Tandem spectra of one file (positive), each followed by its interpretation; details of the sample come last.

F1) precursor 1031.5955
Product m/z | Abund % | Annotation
498.287 | 100 | 
462.266 | 92 | 
480.276 | 90 | 
1031.595 | 67 | precursor
516.297 | 57 | 
499.290 | 30 | 
463.269 | 29 | 
481.279 | 26 | 
517.302 | 16 | 
500.290 | 9 | 
464.266 | 8 | 
482.277 | 8 | 
1013.587 | 6 | C52H89N2O13S2+
518.300 | 5 | 
337.252 | 5 | 
1014.589 | 4 | 
-> The ion is C52H91N2O14S2+. Class: Steroids and steroid derivatives. Retention 4.2 min.

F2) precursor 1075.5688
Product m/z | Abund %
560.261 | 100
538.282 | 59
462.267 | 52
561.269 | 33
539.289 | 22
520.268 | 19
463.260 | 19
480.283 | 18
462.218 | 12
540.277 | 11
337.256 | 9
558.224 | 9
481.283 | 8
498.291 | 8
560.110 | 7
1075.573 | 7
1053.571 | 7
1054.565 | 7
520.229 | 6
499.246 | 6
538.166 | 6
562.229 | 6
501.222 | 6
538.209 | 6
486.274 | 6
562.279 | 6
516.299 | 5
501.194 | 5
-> Not annotated. Retention 4.4 min.

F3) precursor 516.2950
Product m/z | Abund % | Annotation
462.266 | 100 | C26H40NO4S+
337.250 | 73 | C24H33O+
208.067 | 47 | 
126.027 | 41 | 
227.144 | 40 | 
319.240 | 40 | C24H31+
209.135 | 36 | C13H21S+
464.272 | 34 | 
338.258 | 31 | 
213.165 | 29 | 
199.152 | 29 | C12H23S+
201.165 | 25 | C15H21+
145.107 | 24 | 
161.133 | 23 | C12H17+
225.169 | 22 | 
229.159 | 21 | C16H21O+
243.178 | 20 | C14H27OS+
227.181 | 18 | 
142.944 | 18 | 
463.272 | 16 | 
183.126 | 16 | 
215.184 | 15 | C13H27S+
135.122 | 13 | 
133.103 | 12 | C7H17S+
295.243 | 11 | C19H35S+
339.261 | 11 | 
187.160 | 11 | 
354.169 | 11 | 
-> Taurocholic acid, CC(CCC(=O)NCCS(=O)(=O)O)C1CCC2C3C(O)CC4CC(O)CCC4(C)C3CC(O)C12C or a close isomer (C26H45NO7S, [M+H]+). Class: Steroids and steroid derivatives. Retention 4.8 min.
Candidates for C26H45NO7S [M+H]+, with the chance of each: Taurocholic acid, CC(CCC(=O)NCCS(=O)(=O)O)C1CCC2C3C(O)CC4CC(O)CCC4(C)C3CC(O)C12C: 0.48; CC(CCC(=O)NCCS(=O)(=O)O)C1CCC2C3(O)CCC4CC(O)CCC4(C)C3CC(O)C12C: 0.08; CC(CCC(=O)NCCS(=O)(=O)O)C1CCC2(O)C3C(O)CC4CC(O)CCC4(C)C3CCC12C: 0.08; something else: 0.36

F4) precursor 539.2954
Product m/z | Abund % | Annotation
459.341 | 100 | C27H48NaO4+
441.331 | 69 | C27H46NaO3+
460.353 | 23 | 
442.336 | 18 | 
184.078 | 11 | 
148.007 | 11 | 
441.240 | 8 | 
215.175 | 8 | 
459.216 | 6 | 
442.248 | 5 | 
502.194 | 5 | 
424.234 | 5 | 
396.223 | 5 | 
502.257 | 5 | 
381.325 | 4 | 
211.996 | 4 | 
145.108 | 4 | 
395.243 | 4 | 
135.117 | 4 | C10H15+
311.225 | 4 | 
252.977 | 4 | 
344.163 | 4 | 
443.340 | 4 | 
201.150 | 4 | 
380.187 | 4 | 
484.248 | 4 | 
129.102 | 3 | 
130.053 | 3 | 
-> Ion C27H48NaO7S+, likely [M+Na]+ of C27H48O7S; structure open. Retention 5.4 min.

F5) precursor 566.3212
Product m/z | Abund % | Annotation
184.077 | 100 | C12H10NO+
507.248 | 67 | C25H41NaO7P+
104.111 | 34 | 
146.986 | 21 | 
508.247 | 16 | C24H40NNaO7P+
125.005 | 6 | 
185.081 | 6 | 
509.233 | 5 | 
105.117 | 5 | 
383.260 | 4 | 
258.104 | 4 | 
550.311 | 4 | 
507.159 | 4 | 
361.249 | 3 | 
479.210 | 3 | 
361.273 | 3 | 
383.224 | 3 | 
240.101 | 2 | 
184.008 | 2 | 
105.073 | 2 | 
461.176 | 2 | 
464.219 | 2 | 
461.212 | 2 | 
-> The ion is C28H50NNaO7P+. Class: Glycerophospholipids. Retention 5.8 min.

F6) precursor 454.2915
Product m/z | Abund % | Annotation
313.273 | 100 | C19H37O3+
314.278 | 21 | 
282.280 | 13 | C18H36NO+
239.226 | 5 | 
98.993 | 5 | 
216.061 | 3 | 
155.015 | 3 | 
109.109 | 3 | 
124.018 | 3 | 
282.231 | 3 | 
217.059 | 3 | 
313.166 | 3 | 
393.240 | 3 | 
173.025 | 2 | 
283.280 | 2 | 
125.011 | 2 | 
315.289 | 2 | 
95.072 | 2 | 
-> Fragments are those of a lysophosphatidylethanolamine. Mass fits LPE 16:0, C21H44NO7P, as [M+H]+. Retention 5.8 min.

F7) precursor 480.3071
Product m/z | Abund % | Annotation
184.075 | 100 | C12H10NO+
104.113 | 69 | 
339.287 | 36 | C21H39O3+
125.005 | 16 | 
308.293 | 8 | C20H38NO+
340.289 | 7 | 
185.081 | 5 | 
98.992 | 4 | 
105.117 | 3 | 
95.090 | 3 | 
135.125 | 2 | 
-> The ion is C23H47NO7P+. Class: Glycerophospholipids. Retention 6.0 min.

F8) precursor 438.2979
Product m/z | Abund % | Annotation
266.285 | 100 | C18H36N+
267.287 | 17 | 
284.298 | 16 | 
285.302 | 5 | 
438.295 | 4 | precursor
173.020 | 4 | 
364.258 | 3 | 
420.289 | 3 | 
354.222 | 3 | 
184.079 | 3 | 
266.211 | 3 | 
155.015 | 3 | 
239.039 | 2 | 
240.249 | 2 | 
112.120 | 2 | 
302.213 | 2 | 
-> Ion C21H45NO6P+, likely [M+H]+ of C21H44NO6P; structure open. Class: Glycerophospholipids. Retention 6.0 min.

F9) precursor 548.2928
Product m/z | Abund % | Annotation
184.076 | 100 | C12H10NO+
461.264 | 44 | 
341.305 | 38 | C21H41O3+
195.007 | 19 | 
208.000 | 18 | 
487.272 | 10 | 
461.181 | 10 | 
104.110 | 10 | 
462.261 | 9 | 
342.309 | 9 | 
443.247 | 8 | 
120.970 | 7 | 
146.986 | 6 | 
161.997 | 6 | 
176.996 | 5 | 
189.990 | 5 | C5H5NO5P+
488.283 | 4 | 
216.060 | 4 | 
110.028 | 4 | 
462.225 | 3 | 
194.981 | 3 | 
282.019 | 3 | 
95.075 | 3 | 
181.027 | 3 | 
363.289 | 3 | 
381.297 | 3 | 
114.066 | 3 | 
105.114 | 3 | 
-> The ion is C24H48NNaO9P+. Retention 6.5 min.

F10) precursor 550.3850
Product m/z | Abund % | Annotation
184.076 | 100 | C12H10NO+
104.112 | 14 | 
461.264 | 13 | 
341.305 | 12 | C21H41O3+
185.081 | 8 | 
550.382 | 7 | precursor
125.006 | 6 | 
462.262 | 5 | 
208.001 | 5 | 
195.002 | 5 | 
177.002 | 4 | 
342.302 | 4 | C20H40NO3+
463.268 | 3 | 
207.977 | 3 | 
336.967 | 3 | 
368.330 | 3 | 
461.209 | 3 | 
189.983 | 3 | 
381.295 | 3 | 
258.107 | 2 | 
444.246 | 2 | 
97.111 | 2 | 
112.086 | 2 | 
120.968 | 2 | 
362.215 | 2 | 
532.379 | 2 | 
-> Lipid LPC 20:1 (C28H56NO7P, [M+H]+); chains and positions are not fixed. Retention 6.5 min.

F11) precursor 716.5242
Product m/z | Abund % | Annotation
184.076 | 100 | C12H10NO+
575.506 | 90 | C37H67O4+
576.504 | 42 | 
577.507 | 18 | 
95.095 | 9 | 
575.391 | 9 | 
109.105 | 9 | 
263.240 | 9 | 
239.238 | 8 | C16H31O+
306.285 | 8 | 
175.152 | 7 | 
185.082 | 6 | 
377.254 | 6 | 
137.135 | 6 | 
313.272 | 6 | C19H37O3+
221.224 | 6 | C16H29+
239.202 | 6 | C15H27O2+
282.278 | 5 | C18H36NO+
121.112 | 5 | 
327.230 | 5 | 
134.114 | 5 | 
151.161 | 5 | 
107.094 | 5 | 
369.203 | 5 | 
164.085 | 4 | 
578.468 | 4 | C35H65NO3P+
-> The ion is C39H75NO8P+. Class: Glycerophospholipids. Retention 7.5 min.

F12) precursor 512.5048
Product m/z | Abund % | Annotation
256.265 | 100 | C16H34NO+
283.263 | 65 | C18H35O2+
257.269 | 52 | 
512.507 | 34 | precursor
284.260 | 19 | C17H34NO2+
228.223 | 13 | 
274.270 | 12 | 
311.289 | 11 | 
283.214 | 9 | 
256.205 | 6 | 
102.089 | 6 | 
225.088 | 5 | 
312.312 | 5 | 
193.051 | 5 | 
146.973 | 4 | 
194.169 | 4 | 
-> The ion is C32H66NO3+. Retention 7.5 min.

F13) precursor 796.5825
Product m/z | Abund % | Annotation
184.076 | 100 | C12H10NO+
146.985 | 64 | C4H4O4P+
613.514 | 31 | 
737.509 | 25 | C42H74O8P+
796.583 | 20 | precursor
591.536 | 18 | C38H71O4+
614.522 | 15 | C36H73NO4P+
738.511 | 13 | C41H73NO8P+
592.544 | 5 | 
615.523 | 5 | 
591.462 | 4 | 
185.081 | 4 | 
737.386 | 4 | 
593.555 | 4 | 
592.500 | 3 | 
164.996 | 3 | 
739.509 | 3 | 
614.406 | 2 | 
125.008 | 2 | 
-> Best ion formula, uncertain: C45H83NO8P+. Retention 7.6 min.

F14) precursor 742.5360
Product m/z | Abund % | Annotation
184.077 | 100 | C12H10NO+
601.517 | 43 | C39H69O4+
602.526 | 22 | C35H73NO4P+
123.120 | 7 | 
185.076 | 6 | 
603.519 | 6 | 
306.284 | 5 | 
599.502 | 5 | C39H67O4+
263.233 | 5 | 
121.105 | 4 | 
95.093 | 4 | 
601.410 | 4 | 
149.139 | 3 | 
135.121 | 3 | 
602.427 | 3 | 
265.257 | 3 | 
164.007 | 3 | 
161.137 | 3 | 
337.275 | 2 | 
559.489 | 2 | 
-> The ion is C41H77NO8P+. Class: Glycerophospholipids. Retention 7.7 min.

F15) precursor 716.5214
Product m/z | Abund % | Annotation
184.075 | 100 | C12H10NO+
575.503 | 30 | C37H67O4+
576.505 | 14 | 
337.273 | 9 | C21H37O3+
306.283 | 8 | 
239.242 | 7 | 
282.275 | 5 | 
313.283 | 5 | 
146.985 | 5 | C4H4O4P+
310.336 | 5 | 
185.073 | 4 | 
577.513 | 3 | 
639.082 | 3 | 
105.079 | 3 | 
310.905 | 3 | 
-> The ion is C39H75NO8P+. Class: Glycerophospholipids. Retention 8.0 min.

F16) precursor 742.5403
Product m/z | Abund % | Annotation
184.075 | 100 | C12H10NO+
601.517 | 22 | C39H69O4+
602.517 | 13 | C38H68NO4+
146.988 | 4 | 
200.956 | 3 | 
413.274 | 3 | 
125.006 | 3 | 
265.247 | 3 | 
185.077 | 3 | 
263.245 | 2 | 
306.284 | 2 | 
-> The ion is C41H77NO8P+. Retention 8.2 min.

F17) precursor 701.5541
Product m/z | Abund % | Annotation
184.076 | 100 | C12H10NO+
360.322 | 51 | 
361.326 | 38 | 
362.331 | 7 | 
184.021 | 4 | 
185.081 | 4 | 
360.242 | 3 | 
226.952 | 3 | 
337.280 | 3 | 
361.246 | 3 | 
363.333 | 2 | 
125.003 | 2 | 
-> Lipid SM 34:2;O2 (C39H77N2O6P, [M+H]+); chains and positions are not fixed. Retention 8.2 min.

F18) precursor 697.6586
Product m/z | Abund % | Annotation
360.321 | 100 | C22H43NNaO+
361.325 | 29 | 
184.075 | 16 | 
337.273 | 2 | 
-> The ion is C44H86N2NaO2+. This ion alone may not settle the call. Retention 8.3 min.

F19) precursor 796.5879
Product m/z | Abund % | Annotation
184.076 | 100 | C12H10NO+
146.986 | 32 | 
613.515 | 10 | 
737.488 | 8 | 
796.588 | 6 | precursor
185.074 | 5 | 
605.544 | 4 | 
591.525 | 4 | 
627.541 | 3 | 
751.520 | 3 | 
125.004 | 3 | 
782.568 | 3 | 
164.010 | 2 | 
388.839 | 2 | 
-> Best ion formula, uncertain: C45H83NO8P+. Retention 8.6 min.

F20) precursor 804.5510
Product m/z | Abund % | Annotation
184.076 | 100 | C12H10NO+
146.985 | 33 | C4H4O4P+
621.482 | 22 | 
622.488 | 16 | C35H70NNaO4P+
745.482 | 15 | C41H71NaO8P+
185.080 | 12 | 
804.554 | 12 | precursor
226.954 | 9 | 
746.476 | 5 | C40H70NNaO8P+
313.276 | 5 | 
623.495 | 3 | 
599.477 | 3 | 
599.516 | 3 | 
627.526 | 3 | 
188.013 | 3 | 
749.498 | 3 | 
745.409 | 2 | 
747.494 | 2 | 
145.108 | 2 | 
628.533 | 2 | 
203.178 | 2 | 
200.950 | 2 | 
747.464 | 2 | 
796.580 | 2 | 
751.538 | 2 | 
-> The ion is C44H80NNaO8P+. Retention 8.8 min.

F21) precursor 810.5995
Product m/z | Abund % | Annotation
146.986 | 100 | 
184.077 | 60 | C12H10NO+
627.533 | 41 | 
810.592 | 31 | precursor
751.535 | 29 | 
605.548 | 26 | 
200.954 | 22 | C4H3NaO6P+
628.529 | 21 | C38H71NNaO4+
226.952 | 14 | 
751.444 | 14 | 
752.532 | 13 | 
606.557 | 12 | 
627.455 | 9 | 
216.918 | 9 | 
164.996 | 9 | 
753.547 | 7 | 
147.986 | 6 | 
125.007 | 6 | 
158.971 | 5 | 
629.541 | 5 | 
752.459 | 5 | 
603.530 | 4 | 
270.980 | 4 | 
336.926 | 4 | 
606.493 | 4 | 
607.554 | 3 | 
467.266 | 3 | 
626.520 | 3 | 
-> The ion is C44H86NNaO8P+. Class: Glycerophospholipids. Retention 9.4 min.

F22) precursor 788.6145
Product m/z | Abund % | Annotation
184.075 | 100 | 
226.952 | 17 | 
185.078 | 12 | 
158.968 | 6 | CH4O7P+
243.944 | 4 | 
164.015 | 3 | 
200.955 | 3 | 
294.941 | 3 | 
786.607 | 2 | 
313.023 | 2 | 
649.515 | 2 | 
104.103 | 2 | 
-> Fragments are those of a phosphatidylcholine. Mass fits PC 36:1, C44H86NO8P, as [M+H]+. Retention 10.4 min.

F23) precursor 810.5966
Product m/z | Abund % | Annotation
146.984 | 100 | C4H4O4P+
810.596 | 34 | precursor
627.535 | 32 | 
226.952 | 28 | 
751.527 | 25 | C41H77NaO8P+
605.550 | 23 | 
628.540 | 21 | 
200.958 | 21 | 
184.078 | 21 | 
752.497 | 18 | 
336.919 | 11 | 
606.518 | 11 | 
158.967 | 10 | 
146.952 | 10 | 
269.993 | 9 | 
404.921 | 9 | 
164.994 | 9 | 
467.254 | 8 | C23H41NaO6P+
270.970 | 8 | 
528.246 | 8 | 
167.978 | 7 | 
101.089 | 6 | 
265.967 | 6 | 
628.483 | 6 | 
605.489 | 6 | 
268.957 | 6 | 
607.558 | 6 | 
629.531 | 6 | 
-> Lipid PC 36:1 (C44H86NO8P, [M+Na]+); chains and positions are not fixed. This ion alone may not settle the call. Retention 10.4 min.

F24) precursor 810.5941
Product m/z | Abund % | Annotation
146.985 | 100 | C4H4O4P+
627.529 | 36 | 
810.601 | 35 | precursor
184.073 | 31 | C5H15NO4P+
751.519 | 24 | C43H76O8P+
605.555 | 19 | C39H73O4+
200.955 | 18 | 
628.532 | 16 | 
752.520 | 14 | C42H75NO8P+
606.553 | 12 | C35H77NO4P+
226.958 | 11 | 
628.488 | 7 | 
336.928 | 6 | 
629.536 | 6 | 
467.264 | 5 | 
111.119 | 4 | 
753.509 | 4 | 
606.481 | 4 | 
468.268 | 4 | 
605.463 | 3 | 
184.040 | 3 | 
405.838 | 3 | 
751.329 | 3 | 
184.005 | 3 | 
627.413 | 3 | 
336.891 | 3 | 
158.966 | 3 | 
808.575 | 3 | 
-> The ion is C46H85NO8P+. Class: Glycerophospholipids. Retention 12.2 min.

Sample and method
Source given for the study: animalia
MS platform: maXis
Preparation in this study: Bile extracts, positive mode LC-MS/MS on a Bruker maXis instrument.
Material: bile
Method: positive mode LC-MS/MS, maXis
Study: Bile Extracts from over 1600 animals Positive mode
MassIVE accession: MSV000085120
